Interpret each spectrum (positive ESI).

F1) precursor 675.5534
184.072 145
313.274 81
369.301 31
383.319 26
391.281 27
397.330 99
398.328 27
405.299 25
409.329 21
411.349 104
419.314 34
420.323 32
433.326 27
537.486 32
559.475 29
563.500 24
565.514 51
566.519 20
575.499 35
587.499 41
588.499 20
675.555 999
No annotation. Retention time: 9.8 min.

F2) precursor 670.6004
85.103 111
95.086 101
97.101 103 C7H13+
109.101 145 C8H13+
239.239 154
369.298 573 C22H41O4+
370.303 200
383.314 978 C23H43O4+
384.318 118
397.330 999 C24H45O4+
398.337 278
405.304 108
411.349 483
412.348 181
425.362 112 C26H49O4+
537.483 270
538.499 155 C37H64NO+ (C3H16O5 lost)
565.520 799 C36H69O4+ (C4H11NO2 lost)
566.520 228
575.502 131 C37H67O4+ (C3H13NO2 lost)
622.027 805
623.025 187
Lipid: TG 37:0 (C40H76O6, [M+NH4]+). Only the total of carbons and double bonds is known. Retention time: 8.7 min.

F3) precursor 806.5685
86.097 41 C5H12N+
124.999 19
146.982 241
147.983 13
164.993 13
184.073 999 C5H15NO4P+
185.078 35
207.996 55
262.055 10
601.525 110
602.529 32
603.526 37
623.500 249
624.504 87
625.509 23
747.495 246 C43H72O8P+ (C3H9N lost)
748.500 79
749.501 34
806.566 336 C46H81NO8P+ (precursor)
Likely formula C46H80NO8P ([M+H]+, ion C46H81NO8P+). (p = 0.95). Retention time: 8.9 min.

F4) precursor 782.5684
86.097 87 C5H12N+
146.981 999 C2H5NaO4P+
147.984 17
164.991 62 C2H7NaO5P+
184.073 795
185.077 39
239.238 25
265.251 29
441.241 33
467.252 43 C23H41NaO6P+
504.346 17
577.520 349 C37H69O4+
578.524 164
579.527 27
599.501 519
600.505 213
601.509 56
603.537 36
723.494 651 C39H73NaO8P+ (C3H9N lost)
724.498 293
725.501 65
782.568 966 C42H82NNaO8P+ (precursor)
Likely formula C42H82NO8P ([M+Na]+, ion C42H82NNaO8P+). Class: Glycerophospholipids. (p = 0.96). Retention time: 10.0 min.

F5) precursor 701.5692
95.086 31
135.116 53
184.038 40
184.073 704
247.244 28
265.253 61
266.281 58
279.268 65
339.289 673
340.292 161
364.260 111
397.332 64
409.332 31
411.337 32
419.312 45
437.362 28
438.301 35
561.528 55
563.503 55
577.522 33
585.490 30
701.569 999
No confident match or formula. Retention time: 10.0 min.

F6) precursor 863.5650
121.103 15
184.071 11
263.236 33
265.253 24
267.269 37
337.278 11
339.288 25
341.304 36
342.309 12
603.377 12
603.534 999 C39H71O4+
604.427 16
604.538 424
605.545 103
606.545 12
806.572 12
Likely formula C45H83O13P ([M+H]+, ion C45H84O13P+). (p = 0.98). Retention time: 8.3 min.

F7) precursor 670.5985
99.079 86
109.102 90 C8H13+
225.224 54
239.238 140
313.269 70
369.300 313 C22H41O4+
383.317 523 C23H43O4+
384.320 203
397.257 52
397.331 999 C24H45O4+
398.335 250
411.347 635 C25H47O4+
412.348 138
425.362 82 C26H49O4+
537.487 408 C34H65O4+ (C6H15NO2 lost)
538.498 130 C37H64NO+ (C3H16O5 lost)
559.464 62
565.524 353 C39H67NO+•
566.523 108
575.497 66
576.503 54
622.030 155
Ion formula C40H80NO6+; adduct and structure open. Class: Glycerolipids. (p = 0.99). Retention time: 9.2 min.

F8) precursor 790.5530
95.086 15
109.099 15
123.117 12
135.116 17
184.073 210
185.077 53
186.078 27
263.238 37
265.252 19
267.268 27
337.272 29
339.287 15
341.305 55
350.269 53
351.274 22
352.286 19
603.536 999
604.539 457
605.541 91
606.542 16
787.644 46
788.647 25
Unassigned. Retention time: 9.3 min.

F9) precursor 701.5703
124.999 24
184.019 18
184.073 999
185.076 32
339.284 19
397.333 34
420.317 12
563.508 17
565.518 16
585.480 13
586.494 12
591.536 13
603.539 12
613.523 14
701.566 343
No confident match or formula. Retention time: 8.3 min.

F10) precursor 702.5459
95.085 28
121.101 43 C9H13+
135.117 38
149.133 26
184.073 672 C5H15NO4P+
185.076 26
265.254 55
266.285 52 C18H36N+
279.266 83
308.297 37
339.290 999 C21H39O3+
340.292 219
341.296 25
364.261 156
365.267 32
397.331 31
419.313 29
561.525 78 C37H69O3+ (C2H8NO4P lost)
562.527 47
563.503 23
565.519 76 C36H69O4+ (C3H8NO3P lost)
591.536 24
Ion formula C39H77NO7P+; adduct and structure open. (p = 1.00). Retention time: 9.4 min.

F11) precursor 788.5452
95.084 23
109.101 22
125.000 30
135.117 19
184.073 999
185.077 117
186.076 20
263.236 33
265.251 27
267.267 22
337.274 31
339.289 30
341.307 32
350.269 47 C21H36NO3+
352.283 26
603.535 987 C39H71O4+ (C3H8NO6P lost)
604.539 462
605.543 95
606.551 17
784.583 18
785.589 84
786.591 32
PS 36:2, C42H78NO10P, [M+H]+; phosphatidylserine by its class-specific fragments. Only the total of carbons and double bonds is known. Retention time: 8.1 min.

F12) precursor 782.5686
86.096 28
125.000 14
146.982 266 C2H5NaO4P+
164.991 24
184.073 999
185.076 50
441.241 12
467.254 14
478.334 13
577.521 108
578.522 43
599.501 184
600.504 83
601.516 23
603.535 30
723.494 218 C39H73NaO8P+ (C3H9N lost)
724.497 79
725.501 25
782.567 325 C42H82NNaO8P+ (precursor)
Ion formula C42H82NNaO8P+; adduct and structure open. (p = 0.97). Retention time: 9.8 min.

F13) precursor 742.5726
123.116 11
124.999 15
184.073 999 C5H15NO4P+
185.076 43
263.236 15
265.252 16
267.268 12
306.277 13
337.276 11
339.290 12
341.306 10
601.520 19
603.535 500 C39H71O4+ (C3H10NO3P lost)
604.539 190
605.542 30
742.574 27 C42H81NO7P+ (precursor)
ether phosphatidylcholine; PC O-34:3; C42H80NO7P; [M+H]+. Retention time: 9.4 min.

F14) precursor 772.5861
124.999 16
146.981 38
184.073 999 C5H15NO4P+
185.077 54
564.501 22
586.491 31
587.491 10
591.533 22
603.534 24
604.536 17
629.550 233 C41H73O4+ (C2H10NO4P lost)
630.553 107
631.560 30
710.480 26
769.560 54
770.566 25
772.585 120 C43H83NO8P+ (precursor)
Likely formula C43H82NO8P ([M+H]+, ion C43H83NO8P+). (p = 0.96). Retention time: 9.2 min.

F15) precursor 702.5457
95.086 25
109.101 18
121.100 19
125.000 18
135.117 32
184.073 999 C5H15NO4P+
185.076 52
247.242 18
265.252 37
266.285 38
279.269 74 C19H35O+
308.295 26
313.273 22
339.289 698 C21H39O3+
340.293 169
341.297 20
364.261 87
365.266 21
397.332 21
561.524 44 C37H69O3+ (C2H8NO4P lost)
562.528 26
565.519 22
Ion formula C39H77NO7P+; adduct and structure open. (p = 1.00). Retention time: 9.6 min.

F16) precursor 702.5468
95.085 31
135.116 39
149.132 25
184.073 999 C5H15NO4P+
185.077 41
265.252 42 C18H33O+
266.284 38
279.269 72 C19H35O+
308.294 31
339.289 814 C21H39O3+
340.295 164
341.293 30
364.262 99
397.332 71 C24H45O4+
419.317 24
561.528 68
562.529 45 C33H73NO3P+ (C6H4O4 lost)
563.511 27
565.521 118 C36H69O4+ (C3H8NO3P lost)
566.521 27
585.493 24
591.533 32
Ion formula C39H77NO7P+; adduct and structure open. (p = 1.00). Retention time: 9.3 min.

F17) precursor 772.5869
86.095 14
125.001 11
146.981 56
184.073 999 C5H15NO4P+
185.076 70
564.506 21
585.487 14
586.489 33
587.492 14
591.534 28
592.542 12
603.533 44 C39H71O4+ (C4H12NO4P lost)
604.540 17
629.550 217 C41H73O4+ (C2H10NO4P lost)
630.555 112 C37H77NO4P+ (C6H6O4 lost)
631.559 24
709.470 12
710.482 31
768.552 13
769.557 50
770.565 30
772.585 109 C43H83NO8P+ (precursor)
Likely formula C43H82NO8P ([M+H]+, ion C43H83NO8P+). Class: Glycerophospholipids. (p = 0.95). Retention time: 9.2 min.

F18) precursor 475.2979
147.115 24
175.016 18
251.047 917 C12H12O4P+
252.050 114
253.050 26
269.059 21
307.109 999 C16H20O4P+ (C12H24 lost)
308.113 170
309.117 19
325.120 30
363.172 858 C20H28O4P+ (C8H16 lost)
364.175 206
365.177 18
419.235 75 C24H36O4P+ (C4H8 lost)
420.239 17
445.292 13
Likely formula C28H43O4P ([M+H]+, ion C28H44O4P+). (p = 0.90). Retention time: 8.2 min.
Ranked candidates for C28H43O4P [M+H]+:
  bis(2,4-ditert-butylphenyl) hydrogen phosphate, CC(C)(C)c1ccc(OP(=O)(O)Oc2ccc(C(C)(C)C)cc2C(C)(C)C)c(C(C)(C)C)c1: 30%
  bis(2,6-ditert-butylphenyl) hydrogen phosphate, CC(C)(C)c1cccc(C(C)(C)C)c1OP(=O)(O)Oc1c(C(C)(C)C)cccc1C(C)(C)C: 7%
  CC(C)(C)CC(C)(C)c1ccc(OP(=O)(O)Oc2ccc(C(C)(C)CC(C)(C)C)cc2)cc1: 4%
  bis(3,5-ditert-butylphenyl) hydrogen phosphate, CC(C)(C)c1cc(OP(=O)(O)Oc2cc(C(C)(C)C)cc(C(C)(C)C)c2)cc(C(C)(C)C)c1: 3%
  something else: 56%

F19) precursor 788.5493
125.000 20
146.982 52
184.073 999 C5H15NO4P+
185.076 102
263.240 23
265.254 20
337.277 23
339.288 19
341.305 34
350.267 27
493.424 20
577.517 18
580.533 17
601.512 53
602.519 28
603.536 570 C39H71O4+ (C3H8NO6P lost)
604.538 234
605.541 52
725.496 19
784.585 28
785.589 83
786.597 54
Likely formula C42H78NO10P ([M+H]+, ion C42H79NO10P+). (p = 0.97). Retention time: 9.9 min.

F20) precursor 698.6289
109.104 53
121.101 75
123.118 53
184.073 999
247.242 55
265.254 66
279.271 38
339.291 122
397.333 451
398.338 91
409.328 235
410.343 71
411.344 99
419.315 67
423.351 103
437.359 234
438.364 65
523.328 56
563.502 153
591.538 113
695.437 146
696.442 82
Unassigned. Retention time: 8.7 min.

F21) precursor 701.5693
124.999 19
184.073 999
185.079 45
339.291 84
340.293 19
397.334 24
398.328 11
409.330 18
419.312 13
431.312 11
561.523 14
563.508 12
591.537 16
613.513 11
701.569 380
No annotation. Retention time: 8.8 min.

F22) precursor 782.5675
86.097 64 C5H12N+
95.085 14
146.981 939 C2H5NaO4P+
147.985 26
164.992 73 C2H7NaO5P+
184.073 707
185.076 44
239.235 26
265.252 29
441.239 32
467.253 45 C23H41NaO6P+
577.519 339 C37H69O4+
578.523 176
579.526 30
599.501 518
600.505 235
601.509 50
603.537 27
723.495 605 C39H73NaO8P+ (C3H9N lost)
724.498 277
725.502 63
782.568 999 C42H82NNaO8P+ (precursor)
Likely formula C42H82NO8P ([M+Na]+, ion C42H82NNaO8P+). (p = 0.96). Retention time: 10.0 min.

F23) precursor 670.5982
95.083 127
111.116 134 C8H15+
123.114 108
184.073 155 C9H12O4+•
225.221 178 C15H29O+
239.237 168 C16H31O+
323.190 125
369.302 682
383.315 626 C23H43O4+
384.319 221
397.330 999 C24H45O4+
398.336 347
411.347 668 C25H47O4+
412.349 218
425.367 170
537.494 454
538.493 185
565.518 613 C36H69O4+ (C4H11NO2 lost)
566.525 296
575.506 292
622.029 865
623.033 370
Likely formula C40H76O6 ([M+NH4]+, ion C40H80NO6+). (p = 0.97). Retention time: 8.7 min.

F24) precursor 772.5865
125.000 15
184.073 999 C5H15NO4P+
185.076 55
629.551 198 C41H73O4+ (C2H10NO4P lost)
630.554 94
631.557 23
772.585 100 C43H83NO8P+ (precursor)
Ion formula C43H83NO8P+; adduct and structure open. (p = 0.99). Retention time: 9.5 min.

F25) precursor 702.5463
95.084 25
121.102 28
135.117 64 C10H15+
184.073 996 C5H15NO4P+
185.076 34
247.246 28
265.254 54
266.282 49
279.268 97 C19H35O+
308.294 36
339.289 999 C21H39O3+
340.293 212
341.299 26
364.261 165
365.265 35
397.335 36
398.336 23
561.527 85
562.529 32
565.519 93 C36H69O4+ (C3H8NO3P lost)
566.522 26
591.534 25
Ion formula C39H77NO7P+; adduct and structure open. (p = 1.00). Retention time: 9.4 min.

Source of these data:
Source given for the study: food metagenome
Acquired on: maXis
Method: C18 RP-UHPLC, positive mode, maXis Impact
Extract: ethanol
Dataset: GFOP - Food - Plate8 normalLQ
Keywords: Global FoodOmics, GFOP, food, beverage, liquid, metabolome
